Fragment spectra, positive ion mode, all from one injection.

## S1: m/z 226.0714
95.0491[12.4]; 110.0600[13.4] C6H8NO+; 122.0599[9.2] C7H8NO+; 123.0439[11.3]; 138.0548[8.5] C7H8NO2+; 151.0264[4.9]; 166.0498[100.0] C8H8NO3+; 167.0531[11.5]
[M+H]+ of C10H11NO5. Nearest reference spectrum HDMBOA, COc1ccc2c(c1)OC(O)C(=O)N2OC; the fit is partial, so an isomer is as likely. Retention time: 2.3 min.

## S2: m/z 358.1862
161.0963[100.0] C11H13O+; 162.0996[14.7]; 163.0391[7.7] C9H7O3+; 166.0500[43.7] C8H8NO3+; 167.0535[16.3]; 179.1068[18.9] C11H15O2+; 195.0527[10.0] C9H9NO4+•
Composition C17H28NO7+; not identified further. Retention time: 2.4 min.

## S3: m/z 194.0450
95.0492[8.0] C6H7O+; 110.0602[13.3] C6H8NO+; 122.0601[4.1] C7H8NO+; 123.0442[4.3] C7H7O2+; 135.0441[9.2] C8H7O2+; 138.0551[4.2] C7H8NO2+; 166.0501[100.0] C8H8NO3+; 167.0536[11.1]; 177.0549[5.7]; 194.0450[18.4] C9H8NO4+ precursor
Composition C9H8NO4+; not identified further. Retention time: 2.4 min.

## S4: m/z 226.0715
95.0492[11.6] C6H7O+; 110.0602[11.6] C6H8NO+; 122.0602[8.4] C7H8NO+; 123.0442[11.3] C7H7O2+; 138.0551[7.6] C7H8NO2+; 151.0266[4.4]; 166.0501[100.0] C8H8NO3+; 167.0536[11.3]
Composition C10H12NO5+; not identified further. Retention time: 2.4 min.

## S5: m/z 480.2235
93.0336[10.4] C6H5O+; 106.0414[7.0]; 121.0649[11.8] C8H9O+; 125.0599[6.6] C7H9O2+; 149.0599[33.6] C9H9O2+; 150.0633[4.1]; 153.0912[12.5] C9H13O2+; 177.0548[31.7] C10H9O3+; 178.0583[4.3]; 181.0861[27.6] C10H13O3+; 209.0811[100.0] C11H13O4+; 210.0848[16.0]
C24H34NO9+; most likely C24H30O9 as [M+NH4]+. No structure assigned. Retention time: 2.4 min.

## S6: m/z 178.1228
91.0544[15.2] C7H7+; 95.0492[3.0] C6H7O+; 97.9914[5.5]; 107.0857[2.1] C8H11+; 116.0020[4.7]; 119.0493[45.1] C8H7O+; 120.0526[4.7]; 122.0601[2.6] C7H8NO+; 133.1012[4.8]; 135.0315[2.6]; 150.0551[26.1]; 151.0588[2.6]; 161.0963[3.4] C11H13O+; 165.0427[3.4]; 178.1228[100.0] C11H16NO+ precursor
Composition C11H16NO+; not identified further. Retention time: 2.5 min.

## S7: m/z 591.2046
86.0973[1.6]; 95.0111[1.6] C3H4NaO2+; 113.0217[2.7] C3H6NaO3+; 185.0446[5.8] C8H9O5+; 201.0371[16.7] C6H10NaO6+; 202.0429[1.4]; 203.0522[14.6] C6H12NaO6+; 232.0709[34.3] C11H13NaO4+•; 233.0776[12.2] C11H14NaO4+; 303.0527[3.8]; 377.0247[2.2]; 381.1323[9.1] C20H22NaO6+; 382.1387[4.3]; 591.2052[100.0] C27H36NaO13+ precursor
C27H36NaO13+; most likely C27H36O13 as [M+Na]+. No structure assigned. Retention time: 2.5 min.
Ranked candidates for C27H36O13 [M+Na]+: Guaiacylglycerol beta-sinapyl ether 7-O-glucoside, COc1cc(C(OC2OC(CO)C(O)C(O)C2O)C(CO)Oc2c(OC)cc(C=CCO)cc2OC)ccc1O: 46% | COc1cc(C=CCO)ccc1OC(CO)C(OC1OC(CO)C(O)C(O)C1O)c1cc(OC)c(O)c(OC)c1: 13% | Citrusin B, COc1cc(C(O)C(CO)Oc2c(OC)cc(C=CCO)cc2OC)ccc1OC1OC(CO)C(O)C(O)C1O: 6% | other: 35%

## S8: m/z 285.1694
81.0337[100.0] C5H5O+; 81.0701[9.6] C6H9+; 83.0857[37.6] C6H11+; 91.0543[10.8] C7H7+; 95.0492[35.4] C6H7O+; 105.0700[9.1] C8H9+; 111.0805[14.9] C7H11O+; 119.0856[13.5] C9H11+; 129.0701[9.7] C10H9+; 131.0856[11.1] C10H11+; 147.1170[13.7] C11H15+; 149.0962[12.9] C10H13O+; 157.1013[20.2] C12H13+; 175.1118[24.8] C12H15O+; 193.1225[77.5] C12H17O2+; 194.1260[12.4]; 198.0075[19.1]; 236.0034[15.9]; 238.1441[14.2]; 242.1749[9.2]; 263.9980[16.2]; 267.1591[26.0] C15H23O4+
C15H25O5+; most likely C15H24O5 as [M+H]+. No structure assigned. Retention time: 2.5 min.
Ranked candidates for C15H24O5 [M+H]+: O=C(CCCCCCCc1ccco1)OCC(O)CO (in silico): 11% | other: 89%

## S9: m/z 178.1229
91.0543[13.3] C7H7+; 97.9915[7.4]; 116.0021[5.1]; 119.0493[44.2] C8H7O+; 120.0526[4.4]; 150.0552[19.4]; 151.0586[2.0]; 161.0963[2.3] C11H13O+; 165.0425[1.8]; 178.1228[100.0] C11H16NO+ precursor
Composition C11H16NO+; not identified further. Retention time: 2.8 min.

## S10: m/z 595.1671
85.0286[30.8] C4H5O2+; 287.0546[26.6] C15H11O6+; 299.0546[92.4] C16H11O6+; 300.0584[19.6]; 311.0544[13.3] C17H11O6+; 313.0699[8.5] C17H13O6+; 323.0551[16.1] C18H11O6+; 325.0709[16.8] C18H13O6+; 329.0657[21.7] C17H13O7+; 339.0926[21.0] C12H19O11+; 353.0659[15.0] C19H13O7+; 367.0817[35.4] C20H15O7+; 368.0858[9.6]; 369.0603[11.4] C19H13O8+; 385.0923[8.0] C20H17O8+; 395.0766[78.7]; 396.0801[21.3]; 413.0871[100.0] C21H17O9+; 414.0910[25.7]; 431.0977[74.3] C21H19O10+; 432.1010[22.7]; 449.1085[21.6] C21H21O11+
Composition C27H31O15+; not identified further. Retention time: 2.8 min.

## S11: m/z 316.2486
130.1228[100.0] C7H16NO+; 131.1262[9.0]; 298.2373[27.2] C17H32NO3+; 299.2406[6.5]; 316.2485[19.9] C17H34NO4+ precursor
Composition C17H34NO4+; not identified further. Retention time: 2.9 min.

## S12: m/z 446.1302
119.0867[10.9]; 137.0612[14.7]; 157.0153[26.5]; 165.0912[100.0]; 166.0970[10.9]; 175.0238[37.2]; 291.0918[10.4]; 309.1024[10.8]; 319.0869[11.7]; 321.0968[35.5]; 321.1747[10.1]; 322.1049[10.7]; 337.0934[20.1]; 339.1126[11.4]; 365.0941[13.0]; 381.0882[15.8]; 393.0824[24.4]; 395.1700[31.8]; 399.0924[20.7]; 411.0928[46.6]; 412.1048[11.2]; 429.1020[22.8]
No confident match or formula. Retention time: 2.9 min.

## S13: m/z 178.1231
91.0543[15.0] C7H7+; 97.9914[8.0]; 105.0699[2.5] C8H9+; 116.0020[5.7]; 119.0493[48.7] C8H7O+; 120.0525[5.2]; 150.0551[20.7]; 151.0583[2.0]; 178.1228[100.0] C11H16NO+ precursor
Composition C11H16NO+; not identified further. Retention time: 3.0 min.

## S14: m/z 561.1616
85.0286[40.8] C4H5O2+; 271.0612[10.6] C15H11O5+; 283.0597[87.3] C16H11O5+; 284.0685[18.1] C16H12O5+•; 295.0606[10.7] C17H11O5+; 297.0807[10.1] C10H17O10+; 307.0598[14.4] C18H11O5+; 309.0814[10.2] C11H17O10+; 311.0555[8.6] C17H11O6+; 313.0701[28.3] C17H13O6+; 323.0969[17.6] C12H19O10+; 337.0702[11.1] C19H13O6+; 351.0865[34.8] C20H15O6+; 352.0967[10.2]; 353.0652[31.6] C19H13O7+; 354.0695[8.1]; 379.0815[65.4] C21H15O7+; 380.0844[16.4]; 397.0922[100.0] C21H17O8+; 398.0963[26.3]; 415.1032[51.8] C21H19O9+; 416.1060[14.0]
[M+H]+ of C27H28O13: cassiaoccidentalin A, CC1OC(c2c(O)cc3oc(-c4ccc(O)cc4)cc(=O)c3c2O)C(OC2OC(C)C(O)C(O)C2O)C(=O)C1O, or an isomer much like it. Likely class: Flavonoids. Retention time: 3.0 min.
Ranked candidates for C27H28O13 [M+H]+: cassiaoccidentalin A, CC1OC(c2c(O)cc3oc(-c4ccc(O)cc4)cc(=O)c3c2O)C(OC2OC(C)C(O)C(O)C2O)C(=O)C1O: 17% | CC1OC(c2c(O)cc(O)c3c(=O)cc(-c4ccc(O)cc4)oc23)C(OC2OC(C)C(O)C(O)C2O)C(=O)C1O: 4% | other: 79%

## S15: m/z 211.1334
79.0545[19.9] C6H7+; 81.0337[100.0] C5H5O+; 81.0701[24.6] C6H9+; 83.0494[33.8] C5H7O+; 83.0857[46.5] C6H11+; 91.0543[30.5] C7H7+; 93.0700[16.1] C7H9+; 95.0492[48.3] C6H7O+; 105.0700[20.0] C8H9+; 111.0805[18.3] C7H11O+; 119.0856[22.4] C9H11+; 129.0700[14.1] C10H9+; 131.0856[18.0] C10H11+; 133.1013[17.3]; 147.1169[24.9] C11H15+; 157.1014[28.6] C12H13+; 166.0500[23.1]; 175.1119[31.3] C12H15O+; 193.1225[69.2] C12H17O2+; 194.0449[17.2]; 194.1257[12.8]; 211.1329[30.8] C12H19O3+ precursor
Composition C12H19O3+; not identified further. Retention time: 3.0 min.

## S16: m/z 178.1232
91.0544[14.1] C7H7+; 97.9914[8.5]; 116.0020[7.0]; 119.0493[42.3] C8H7O+; 120.0526[4.4]; 135.0317[2.0]; 150.0552[18.3]; 151.0589[1.8]; 178.1228[100.0] C11H16NO+ precursor
Composition C11H16NO+; not identified further. Retention time: 3.1 min.

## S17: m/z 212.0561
88.0760[8.3]; 88.9528[8.2]; 95.0492[20.9] C6H7O+; 110.0602[32.6] C6H8NO+; 122.0602[11.3] C7H8NO+; 123.0441[12.8] C7H7O2+; 138.0551[16.0] C7H8NO2+; 149.0475[5.7]; 151.0267[6.0]; 166.0501[100.0] C8H8NO3+; 167.0536[12.2]; 194.0450[75.0] C9H8NO4+; 195.0486[8.5]
Composition C9H10NO5+; not identified further. Retention time: 3.2 min.

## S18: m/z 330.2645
95.0864[11.2] C7H11+; 105.0709[4.7] C8H9+; 109.1012[29.8] C8H13+; 119.0867[9.3]; 124.0882[10.2]; 130.1244[22.9]; 137.0965[19.9] C9H13O+; 144.1384[23.4] C8H18NO+; 155.1088[14.5]; 165.1154[9.8] C10H15NO+•; 173.1173[37.0] C9H17O3+; 207.1272[16.3]; 256.2269[24.0] C15H30NO2+; 280.2263[15.1] C17H30NO2+; 286.2419[11.8]; 298.2367[33.3] C17H32NO3+; 299.2440[4.8]; 312.2196[4.8]; 312.2524[36.3] C18H34NO3+; 313.2583[4.5]; 315.0538[5.0]; 330.2637[100.0] C18H36NO4+ precursor
Composition C18H36NO4+; not identified further. Retention time: 3.3 min.

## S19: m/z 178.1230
91.0543[14.4] C7H7+; 97.9915[8.8]; 116.0020[6.5]; 119.0493[48.7] C8H7O+; 120.0526[4.7]; 150.0551[19.7]; 151.0588[2.6]; 178.1228[100.0] C11H16NO+ precursor
Composition C11H16NO+; not identified further. Retention time: 3.3 min.

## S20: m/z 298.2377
80.0497[1.7] C5H6N+; 81.0701[1.9] C6H9+; 82.0653[3.3] C5H8N+; 86.0966[6.0] C5H12N+; 88.1122[4.3] C5H14N+; 94.0652[2.7] C6H8N+; 126.1278[2.2] C8H16N+; 133.1013[1.9]; 138.1279[3.6] C9H16N+; 150.1278[6.5] C10H16N+; 152.1436[3.2] C10H18N+; 175.1119[1.6]; 192.1384[1.8]; 224.1648[5.3] C13H22NO2+; 262.2163[6.9] C17H28NO+; 280.2269[40.2] C17H30NO2+; 281.2302[9.9]; 298.2372[100.0] C17H32NO3+ precursor
Composition C17H32NO3+; not identified further. Retention time: 3.3 min.

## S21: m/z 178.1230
91.0543[14.1] C7H7+; 95.0492[2.5] C6H7O+; 97.9914[8.5]; 116.0020[7.0]; 119.0493[43.1] C8H7O+; 120.0524[4.8]; 122.0603[1.7] C7H8NO+; 133.1012[6.1]; 147.0441[2.7]; 150.0552[17.6]; 151.0589[1.8]; 161.0960[1.9] C11H13O+; 178.1228[100.0] C11H16NO+ precursor
Composition C11H16NO+; not identified further. Retention time: 3.4 min.

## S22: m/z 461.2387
79.0545[19.4] C6H7+; 81.0709[8.4] C6H9+; 91.0543[11.7] C7H7+; 93.0700[21.9] C7H9+; 95.0856[9.4] C7H11+; 105.0702[13.0] C8H9+; 107.0858[8.8] C8H11+; 119.0869[7.2]; 123.0820[5.9]; 129.0717[6.9]; 133.1029[8.0]; 145.1029[6.1]; 147.1170[23.0] C11H15+; 161.1349[5.6]; 171.1168[16.5] C13H15+; 189.1303[8.8]; 207.1385[13.6] C13H19O2+; 281.0925[10.9]; 281.1745[100.0] C16H25O4+; 282.1779[22.0]; 350.2758[8.6]; 447.3546[5.6]
C22H37O10+; most likely C22H36O10 as [M+H]+. No structure assigned. Retention time: 3.4 min.

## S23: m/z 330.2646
81.0707[3.9] C6H9+; 84.9605[4.0]; 88.0767[7.8] C4H10NO+; 88.1132[7.8]; 105.0712[3.8]; 119.0871[3.0]; 124.0889[9.4]; 130.1228[17.2] C7H16NO+; 133.1024[3.1]; 144.1385[60.0] C8H18NO+; 145.1432[3.9]; 165.1157[8.8] C10H15NO+•; 193.1252[3.9]; 207.1239[14.3]; 243.0946[10.3]; 268.0153[3.9]; 280.2317[3.9]; 286.2425[12.9]; 294.2481[7.9]; 312.2528[49.9] C18H34NO3+; 313.2611[12.1]; 330.2642[100.0] C18H36NO4+ precursor
Composition C18H36NO4+; not identified further. Retention time: 3.4 min.

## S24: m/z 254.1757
84.9599[23.0]; 93.0709[11.1] C7H9+; 95.0866[8.1] C7H11+; 97.0659[8.3] C6H9O+; 109.1026[8.5]; 122.0602[12.2] C7H8NO+; 135.1185[8.2]; 136.0759[55.1] C8H10NO+; 137.0849[9.4]; 140.0707[19.1] C7H10NO2+; 150.1278[17.0] C10H16N+; 158.9281[11.8]; 167.0943[58.0] C9H13NO2+•; 176.9410[19.8]; 195.1411[8.3]; 197.1355[10.3]; 204.1413[8.7]; 204.9367[16.6]; 232.9283[44.5]; 236.1646[100.0] C14H22NO2+; 237.1683[24.9]; 250.9390[28.1]
Composition C14H24NO3+; not identified further. Another ion of the same compound would help confirm this. Retention time: 3.5 min.

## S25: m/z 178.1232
91.0544[13.5] C7H7+; 97.9915[9.8]; 116.0020[7.2]; 119.0493[48.9] C8H7O+; 120.0527[5.2]; 122.0602[2.2] C7H8NO+; 150.0552[18.4]; 178.1229[100.0] C11H16NO+ precursor
Composition C11H16NO+; not identified further. Retention time: 3.5 min.

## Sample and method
Organism: Zea mays
Acquired on: Q-Exactive
Preparation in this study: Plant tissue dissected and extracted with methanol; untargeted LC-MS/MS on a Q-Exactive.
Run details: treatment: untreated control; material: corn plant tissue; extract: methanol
Dataset: Corn-Bacillus Interaction V
